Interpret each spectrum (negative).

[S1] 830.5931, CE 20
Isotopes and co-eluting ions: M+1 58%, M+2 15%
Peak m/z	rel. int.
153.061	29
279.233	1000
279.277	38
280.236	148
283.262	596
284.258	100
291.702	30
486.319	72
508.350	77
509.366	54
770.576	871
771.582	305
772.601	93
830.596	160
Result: phosphatidylcholine; PC 18:0_18:2; C44H84NO8P; [M+HCOO]-. Chain lengths come from the fragments; sn-positions and double-bond positions are open. It comes off at 281 s.
Peak formulas, by exact mass: 279.233 = C18H31O2- | 283.262 = C18H35O2- | 284.258 = C17H34NO2- | 486.319 = C22H49NO8P- | 830.596 = C45H85NO10P- precursor

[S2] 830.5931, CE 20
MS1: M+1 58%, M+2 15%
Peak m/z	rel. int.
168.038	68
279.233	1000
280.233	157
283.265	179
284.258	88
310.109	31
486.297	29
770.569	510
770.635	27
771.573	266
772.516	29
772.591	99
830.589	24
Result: Level 3: PC 18:0_18:2 | C44H84NO8P | [M+HCOO]-. It comes off at 281 s.
Peak formulas, by exact mass: 279.233 = C18H31O2- | 283.265 = C18H35O2- | 284.258 = C17H34NO2- | 770.569 = C43H81NO8P- | 830.589 = C45H85NO10P- precursor

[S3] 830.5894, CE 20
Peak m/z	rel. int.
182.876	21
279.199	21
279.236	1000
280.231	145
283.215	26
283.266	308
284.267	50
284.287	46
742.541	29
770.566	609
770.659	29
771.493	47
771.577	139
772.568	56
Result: Fragments are those of a phosphatidylcholine. Mass fits PC 18:0_18:2, C44H84NO8P, as [M+HCOO]-. It comes off at 283 s.
Peak formulas, by exact mass: 280.231 = C17H30NO2- | 283.266 = C18H35O2- | 770.566 = C43H81NO8P-

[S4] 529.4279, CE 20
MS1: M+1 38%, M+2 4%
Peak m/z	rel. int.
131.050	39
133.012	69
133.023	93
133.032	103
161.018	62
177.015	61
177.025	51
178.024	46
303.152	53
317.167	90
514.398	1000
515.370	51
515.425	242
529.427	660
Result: Unassigned. It comes off at 319 s.

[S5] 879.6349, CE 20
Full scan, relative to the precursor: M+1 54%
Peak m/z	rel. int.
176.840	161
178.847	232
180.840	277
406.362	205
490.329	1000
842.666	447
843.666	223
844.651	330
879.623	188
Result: No annotation. It comes off at 322 s.

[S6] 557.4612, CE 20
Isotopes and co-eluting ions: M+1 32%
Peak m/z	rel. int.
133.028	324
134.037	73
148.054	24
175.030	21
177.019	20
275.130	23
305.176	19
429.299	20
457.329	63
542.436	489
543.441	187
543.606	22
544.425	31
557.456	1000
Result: Ion C36H61O4-, likely [M-H]- of C36H62O4; structure open. Confidence 0.94. It comes off at 348 s.
Ranked candidates for C36H62O4 [M-H]-: hexacosyl (E)-3-(4-hydroxy-3-methoxyphenyl)prop-2-enoate, CCCCCCCCCCCCCCCCCCCCCCCCCCOC(=O)C=Cc1ccc(O)c(OC)c1 0.48 | hexacosyl (E)-3-(3-hydroxy-4-methoxyphenyl)prop-2-enoate, CCCCCCCCCCCCCCCCCCCCCCCCCCOC(=O)C=Cc1ccc(OC)c(O)c1 0.03 | not listed 0.49
Peak formulas, by exact mass: 133.028 = C8H5O2- | 177.019 = C9H5O4- | 275.130 = C16H19O4- | 429.299 = C27H41O4- | 457.329 = C29H45O4- | 557.456 = C36H61O4- precursor

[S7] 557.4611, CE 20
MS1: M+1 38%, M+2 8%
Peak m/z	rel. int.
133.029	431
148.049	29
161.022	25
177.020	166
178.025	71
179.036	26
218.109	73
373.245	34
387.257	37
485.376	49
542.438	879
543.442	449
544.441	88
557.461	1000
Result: Ion C36H61O4-, likely [M-H]- of C36H62O4; structure open. Confidence 0.96. It comes off at 349 s.
Ranked candidates for C36H62O4 [M-H]-: hexacosyl (E)-3-(4-hydroxy-3-methoxyphenyl)prop-2-enoate, CCCCCCCCCCCCCCCCCCCCCCCCCCOC(=O)C=Cc1ccc(O)c(OC)c1 0.48 | hexacosyl (E)-3-(3-hydroxy-4-methoxyphenyl)prop-2-enoate, CCCCCCCCCCCCCCCCCCCCCCCCCCOC(=O)C=Cc1ccc(OC)c(O)c1 0.03 | not listed 0.49
Peak formulas, by exact mass: 133.029 = C8H5O2- | 177.020 = C9H5O4- | 387.257 = C24H35O4- | 543.442 = C35H59O4- | 557.461 = C36H61O4- precursor

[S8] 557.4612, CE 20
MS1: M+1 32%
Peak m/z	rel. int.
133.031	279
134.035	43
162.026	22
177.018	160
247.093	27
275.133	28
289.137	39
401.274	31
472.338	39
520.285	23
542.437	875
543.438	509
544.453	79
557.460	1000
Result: Ion C36H61O4-, likely [M-H]- of C36H62O4; structure open. Confidence 0.96. It comes off at 351 s.
Ranked candidates for C36H62O4 [M-H]-: hexacosyl (E)-3-(4-hydroxy-3-methoxyphenyl)prop-2-enoate, CCCCCCCCCCCCCCCCCCCCCCCCCCOC(=O)C=Cc1ccc(O)c(OC)c1 0.48 | hexacosyl (E)-3-(3-hydroxy-4-methoxyphenyl)prop-2-enoate, CCCCCCCCCCCCCCCCCCCCCCCCCCOC(=O)C=Cc1ccc(OC)c(O)c1 0.03 | not listed 0.49
Peak formulas, by exact mass: 133.031 = C8H5O2- | 177.018 = C9H5O4- | 543.438 = C35H59O4- | 557.460 = C36H61O4- precursor

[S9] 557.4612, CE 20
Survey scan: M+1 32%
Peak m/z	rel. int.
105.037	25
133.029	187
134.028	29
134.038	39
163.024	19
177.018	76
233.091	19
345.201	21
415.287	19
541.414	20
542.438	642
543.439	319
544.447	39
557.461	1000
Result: Ion C36H61O4-, likely [M-H]- of C36H62O4; structure open. Class: Cinnamic acids and derivatives. Confidence 0.95. It comes off at 351 s.
Ranked candidates for C36H62O4 [M-H]-: hexacosyl (E)-3-(4-hydroxy-3-methoxyphenyl)prop-2-enoate, CCCCCCCCCCCCCCCCCCCCCCCCCCOC(=O)C=Cc1ccc(O)c(OC)c1 0.48 | hexacosyl (E)-3-(3-hydroxy-4-methoxyphenyl)prop-2-enoate, CCCCCCCCCCCCCCCCCCCCCCCCCCOC(=O)C=Cc1ccc(OC)c(O)c1 0.03 | not listed 0.49
Peak formulas, by exact mass: 133.029 = C8H5O2- | 177.018 = C9H5O4- | 557.461 = C36H61O4- precursor

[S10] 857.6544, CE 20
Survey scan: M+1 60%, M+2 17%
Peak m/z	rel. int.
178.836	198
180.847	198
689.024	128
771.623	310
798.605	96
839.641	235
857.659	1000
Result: Not annotated. It comes off at 352 s.

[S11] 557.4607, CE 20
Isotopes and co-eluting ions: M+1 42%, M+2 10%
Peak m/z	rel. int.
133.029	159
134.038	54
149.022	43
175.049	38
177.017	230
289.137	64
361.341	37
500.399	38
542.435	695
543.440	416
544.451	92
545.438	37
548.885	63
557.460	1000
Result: Ion C36H61O4-, likely [M-H]- of C36H62O4; structure open. Confidence 0.93. It comes off at 352 s.
Ranked candidates for C36H62O4 [M-H]-: hexacosyl (E)-3-(4-hydroxy-3-methoxyphenyl)prop-2-enoate, CCCCCCCCCCCCCCCCCCCCCCCCCCOC(=O)C=Cc1ccc(O)c(OC)c1 0.48 | hexacosyl (E)-3-(3-hydroxy-4-methoxyphenyl)prop-2-enoate, CCCCCCCCCCCCCCCCCCCCCCCCCCOC(=O)C=Cc1ccc(OC)c(O)c1 0.03 | not listed 0.49
Peak formulas, by exact mass: 133.029 = C8H5O2- | 543.440 = C35H59O4- | 557.460 = C36H61O4- precursor

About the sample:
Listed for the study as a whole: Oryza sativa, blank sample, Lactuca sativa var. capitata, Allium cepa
Instrument: Waters Xevo G2 Q-Tof
Run details: cultivar: Danshaku; organism: Solanum tuberosum; tissue: subterranean tuber epidermis
Title: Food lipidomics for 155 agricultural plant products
